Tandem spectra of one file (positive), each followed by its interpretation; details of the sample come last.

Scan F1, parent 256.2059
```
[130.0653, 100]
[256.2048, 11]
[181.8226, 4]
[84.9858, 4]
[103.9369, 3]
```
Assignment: Composition C18H26N+; not identified further. Observed at 320 s.
Fragment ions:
m/z 130.0653 C9H8N+ (loss of C9H18)
m/z 256.2048 C18H26N+ (precursor)

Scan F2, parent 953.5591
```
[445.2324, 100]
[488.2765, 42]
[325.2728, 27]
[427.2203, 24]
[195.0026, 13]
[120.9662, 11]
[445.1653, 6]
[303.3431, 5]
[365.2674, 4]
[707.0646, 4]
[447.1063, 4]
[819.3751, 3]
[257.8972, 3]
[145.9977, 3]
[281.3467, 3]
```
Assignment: Composition C44H88N2NaO14P2+; not identified further. Likely class: Glycerophospholipids. Observed at 331 s.
Fragment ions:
m/z 195.0026 C3H9NaO6P+
m/z 325.2728 C18H38NaO3+
m/z 365.2674 C20H38NaO4+

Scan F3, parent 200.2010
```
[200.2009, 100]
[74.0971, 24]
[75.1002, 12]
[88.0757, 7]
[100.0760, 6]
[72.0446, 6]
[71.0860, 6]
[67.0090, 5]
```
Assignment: Likely formula C12H25NO ([M+H]+, ion C12H26NO+). Observed at 336 s.
Fragment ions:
m/z 71.0860 C5H11+ (loss of C7H15NO)
m/z 72.0446 C3H6NO+ (loss of C9H20)
m/z 74.0971 C4H12N+ (loss of C8H14O)
m/z 88.0757 C4H10NO+ (loss of C8H16)
m/z 100.0760 C5H10NO+ (loss of C7H16)
m/z 200.2009 C12H26NO+ (precursor)

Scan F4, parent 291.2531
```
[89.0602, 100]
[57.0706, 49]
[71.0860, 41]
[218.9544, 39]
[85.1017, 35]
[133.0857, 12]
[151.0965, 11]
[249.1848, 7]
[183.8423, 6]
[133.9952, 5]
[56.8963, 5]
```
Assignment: Likely formula C16H34O4 ([M+H]+, ion C16H35O4+). Likely class: Organooxygen compounds. Observed at 340 s.
Fragment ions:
m/z 57.0706 C4H9+
m/z 71.0860 C5H11+
m/z 85.1017 C6H13+
m/z 151.0965 C6H15O4+ (loss of C10H20)
Ranked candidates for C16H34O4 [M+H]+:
0.53 2-[2-(2-decoxyethoxy)ethoxy]ethanol, CCCCCCCCCCOCCOCCOCCO
0.47 other

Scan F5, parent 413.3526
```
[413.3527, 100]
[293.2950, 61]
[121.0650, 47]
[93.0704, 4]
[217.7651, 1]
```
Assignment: Likely formula C27H44N2O ([M+H]+, ion C27H45N2O+). Likely class: Phenols. Observed at 351 s.
Fragment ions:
m/z 93.0704 C7H9+
m/z 121.0650 C8H9O+
m/z 293.2950 C19H37N2+ (loss of C8H8O)
m/z 413.3527 C27H45N2O+ (precursor)

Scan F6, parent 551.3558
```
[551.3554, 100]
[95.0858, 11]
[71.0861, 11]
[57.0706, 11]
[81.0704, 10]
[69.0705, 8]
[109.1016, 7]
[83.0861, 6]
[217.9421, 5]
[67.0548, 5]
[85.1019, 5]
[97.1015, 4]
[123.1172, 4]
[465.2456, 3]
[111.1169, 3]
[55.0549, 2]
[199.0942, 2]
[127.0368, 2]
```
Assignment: Likely formula C29H52O8 ([M+Na]+, ion C29H52NaO8+). Likely class: Benzene and substituted derivatives. Observed at 352 s.
Fragment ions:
m/z 55.0549 C4H7+
m/z 57.0706 C4H9+
m/z 67.0548 C5H7+
m/z 69.0705 C5H9+
m/z 71.0861 C5H11+
m/z 81.0704 C6H9+
m/z 83.0861 C6H11+
m/z 85.1019 C6H13+
m/z 95.0858 C7H11+
m/z 97.1015 C7H13+
m/z 109.1016 C8H13+
m/z 111.1169 C8H15+
m/z 123.1172 C9H15+
m/z 127.0368 C4H8NaO3+
m/z 199.0942 C8H16NaO4+
m/z 465.2456 C23H38NaO8+ (loss of C6H14)
m/z 551.3554 C29H52NaO8+ (precursor)
Ranked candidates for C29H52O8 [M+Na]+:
0.16 CCCCCCC(C)(C)c1ccc(OCCOCCOCCOCCOCCOCCOCCO)cc1
0.84 other

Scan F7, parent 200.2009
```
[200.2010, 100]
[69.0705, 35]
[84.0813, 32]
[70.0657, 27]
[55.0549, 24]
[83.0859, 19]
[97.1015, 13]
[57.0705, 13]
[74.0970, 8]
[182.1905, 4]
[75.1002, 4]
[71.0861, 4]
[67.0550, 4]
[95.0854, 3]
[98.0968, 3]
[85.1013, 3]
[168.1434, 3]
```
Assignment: Likely formula C12H25NO ([M+H]+, ion C12H26NO+). Observed at 356 s.
Fragment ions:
m/z 55.0549 C4H7+ (loss of C8H19NO)
m/z 57.0705 C4H9+ (loss of C8H17NO)
m/z 67.0550 C5H7+ (loss of C7H19NO)
m/z 69.0705 C5H9+ (loss of C7H17NO)
m/z 70.0657 C4H8N+ (loss of C8H18O)
m/z 71.0861 C5H11+ (loss of C7H15NO)
m/z 74.0970 C4H12N+ (loss of C8H14O)
m/z 83.0859 C6H11+ (loss of C6H15NO)
m/z 84.0813 C5H10N+ (loss of C7H16O)
m/z 85.1013 C6H13+ (loss of C6H13NO)
m/z 95.0854 C7H11+ (loss of C5H15NO)
m/z 97.1015 C7H13+ (loss of C5H13NO)
m/z 98.0968 C6H12N+ (loss of C6H14O)
m/z 182.1905 C12H24N+ (loss of H2O)
m/z 200.2010 C12H26NO+ (precursor)

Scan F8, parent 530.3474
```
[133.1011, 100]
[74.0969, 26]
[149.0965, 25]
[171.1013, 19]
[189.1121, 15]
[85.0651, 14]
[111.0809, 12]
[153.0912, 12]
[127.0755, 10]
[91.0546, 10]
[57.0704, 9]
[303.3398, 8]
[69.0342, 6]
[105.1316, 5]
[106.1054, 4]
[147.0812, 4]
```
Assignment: Composition C31H48NO6+; not identified further. Likely class: Benzene and substituted derivatives. Observed at 360 s.
Fragment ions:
m/z 57.0704 C4H9+
m/z 69.0342 C4H5O+
m/z 85.0651 C5H9O+
m/z 91.0546 C7H7+
m/z 111.0809 C7H11O+
m/z 127.0755 C7H11O2+
m/z 133.1011 C10H13+
m/z 147.0812 C10H11O+
m/z 149.0965 C10H13O+
m/z 153.0912 C9H13O2+
m/z 171.1013 C9H15O3+
m/z 189.1121 C9H17O4+

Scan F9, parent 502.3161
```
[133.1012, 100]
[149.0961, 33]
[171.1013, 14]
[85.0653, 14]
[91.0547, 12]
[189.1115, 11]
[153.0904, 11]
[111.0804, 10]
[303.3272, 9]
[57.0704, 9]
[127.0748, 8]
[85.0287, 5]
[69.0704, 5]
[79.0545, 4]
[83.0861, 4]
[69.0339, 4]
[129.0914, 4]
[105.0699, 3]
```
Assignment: C29H40O6, [M+NH4]+: CCCc1ccc(C2OC(C(O)CO)C3OC(c4ccc(CCC)cc4)OC(CCC)C3O2)cc1 or an isomer (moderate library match). (Benzenoids > Benzene and substituted derivatives). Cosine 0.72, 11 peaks. Observed at 360 s.
Fragment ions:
m/z 79.0545 C6H7+
m/z 85.0653 C5H9O+
m/z 91.0547 C7H7+
m/z 105.0699 C8H9+
m/z 133.1012 C10H13+
m/z 149.0961 C10H13O+
m/z 153.0904 C9H13O2+
m/z 171.1013 C9H15O3+
m/z 189.1115 C9H17O4+

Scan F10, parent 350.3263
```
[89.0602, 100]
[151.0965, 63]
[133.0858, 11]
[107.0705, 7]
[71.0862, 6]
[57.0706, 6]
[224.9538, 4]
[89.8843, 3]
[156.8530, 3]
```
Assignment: Likely formula C19H40O4 ([M+NH4]+, ion C19H44NO4+). Likely class: Organooxygen compounds. Observed at 365 s.
Fragment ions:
m/z 57.0706 C4H9+
m/z 71.0862 C5H11+
m/z 107.0705 C4H11O3+
m/z 151.0965 C6H15O4+ (loss of C13H29N)
Ranked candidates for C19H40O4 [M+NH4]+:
0.50 2-[2-(2-tridecoxyethoxy)ethoxy]ethanol, CCCCCCCCCCCCCOCCOCCOCCO
0.09 2-[2-(2-tridecan-2-yloxyethoxy)ethoxy]ethanol, CCCCCCCCCCCC(C)OCCOCCOCCO
0.41 other

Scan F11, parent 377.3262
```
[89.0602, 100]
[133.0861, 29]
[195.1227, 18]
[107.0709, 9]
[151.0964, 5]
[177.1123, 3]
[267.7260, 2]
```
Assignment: Likely formula C21H44O5 ([M+H]+, ion C21H45O5+). Likely class: Organooxygen compounds. Observed at 365 s.
Fragment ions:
m/z 107.0709 C4H11O3+
m/z 151.0964 C6H15O4+
m/z 195.1227 C8H19O5+ (loss of C13H26)
Ranked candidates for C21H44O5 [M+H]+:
0.46 2-[2-[2-(2-tridecoxyethoxy)ethoxy]ethoxy]ethanol, CCCCCCCCCCCCCOCCOCCOCCOCCO
0.03 2-[2-[2-[2-(11-methyldodecoxy)ethoxy]ethoxy]ethoxy]ethanol, CC(C)CCCCCCCCCCOCCOCCOCCOCCO
0.51 other

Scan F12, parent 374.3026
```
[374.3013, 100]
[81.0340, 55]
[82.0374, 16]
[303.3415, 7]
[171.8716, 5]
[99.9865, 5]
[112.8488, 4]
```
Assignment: Composition C22H41NNaO2+; not identified further. Another ion of the same compound would help confirm this. Observed at 366 s.
Fragment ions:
m/z 81.0340 C5H5O+
m/z 374.3013 C22H41NNaO2+ (precursor)

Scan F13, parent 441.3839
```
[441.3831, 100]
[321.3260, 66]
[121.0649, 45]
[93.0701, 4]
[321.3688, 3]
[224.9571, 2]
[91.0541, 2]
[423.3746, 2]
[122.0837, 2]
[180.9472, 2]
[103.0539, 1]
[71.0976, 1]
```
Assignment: Composition C29H49N2O+; not identified further. Likely class: Phenols. Observed at 371 s.
Fragment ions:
m/z 93.0701 C7H9+
m/z 121.0649 C8H9O+
m/z 321.3260 C21H41N2+ (loss of C8H8O)
m/z 441.3831 C29H49N2O+ (precursor)

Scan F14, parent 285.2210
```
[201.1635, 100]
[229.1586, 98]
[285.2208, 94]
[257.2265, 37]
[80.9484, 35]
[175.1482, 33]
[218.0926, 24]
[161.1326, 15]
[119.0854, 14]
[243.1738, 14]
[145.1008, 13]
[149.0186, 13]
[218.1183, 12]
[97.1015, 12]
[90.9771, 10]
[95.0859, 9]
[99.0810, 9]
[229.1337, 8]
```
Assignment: Composition C20H29O+; not identified further. Observed at 374 s.
Fragment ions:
m/z 95.0859 C7H11+ (loss of C13H18O)
m/z 97.1015 C7H13+ (loss of C13H16O)
m/z 99.0810 C6H11O+ (loss of C14H18)
m/z 119.0854 C9H11+ (loss of C11H18O)
m/z 145.1008 C11H13+ (loss of C9H16O)
m/z 161.1326 C12H17+ (loss of C8H12O)
m/z 175.1482 C13H19+ (loss of C7H10O)
m/z 201.1635 C15H21+ (loss of C5H8O)
m/z 229.1586 C16H21O+ (loss of C4H8)
m/z 243.1738 C17H23O+ (loss of C3H6)
m/z 257.2265 C19H29+ (loss of CO)
m/z 285.2208 C20H29O+ (precursor)

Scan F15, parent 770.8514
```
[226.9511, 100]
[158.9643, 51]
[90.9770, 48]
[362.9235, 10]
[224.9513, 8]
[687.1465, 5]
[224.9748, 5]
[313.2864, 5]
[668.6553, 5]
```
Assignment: Unknown. Observed at 375 s.

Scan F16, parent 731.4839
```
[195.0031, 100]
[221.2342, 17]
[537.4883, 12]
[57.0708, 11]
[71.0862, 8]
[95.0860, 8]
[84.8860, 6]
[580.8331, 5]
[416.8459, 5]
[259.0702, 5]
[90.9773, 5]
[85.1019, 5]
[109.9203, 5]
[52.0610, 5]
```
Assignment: Best ion formula, uncertain: C37H73NaO10P+. Observed at 377 s.
Fragment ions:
m/z 57.0708 C4H9+
m/z 71.0862 C5H11+
m/z 85.1019 C6H13+
m/z 95.0860 C7H11+
m/z 195.0031 C3H9NaO6P+
m/z 259.0702 C9H17NaO5P+
m/z 537.4883 C34H65O4+ (loss of C3H8NaO6P)

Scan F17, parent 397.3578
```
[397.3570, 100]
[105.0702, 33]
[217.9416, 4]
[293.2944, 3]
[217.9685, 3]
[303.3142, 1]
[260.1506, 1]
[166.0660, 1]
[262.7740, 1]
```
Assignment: Composition C27H45N2+; not identified further. Observed at 387 s.
Fragment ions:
m/z 105.0702 C8H9+
m/z 397.3570 C27H45N2+ (precursor)

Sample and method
Species: Escherichia coli
Acquired on: Q Exactive HF
Preparation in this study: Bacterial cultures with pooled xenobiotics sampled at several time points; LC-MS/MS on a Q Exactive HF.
Time: time point 7
Method: Q Exactive HF
Title: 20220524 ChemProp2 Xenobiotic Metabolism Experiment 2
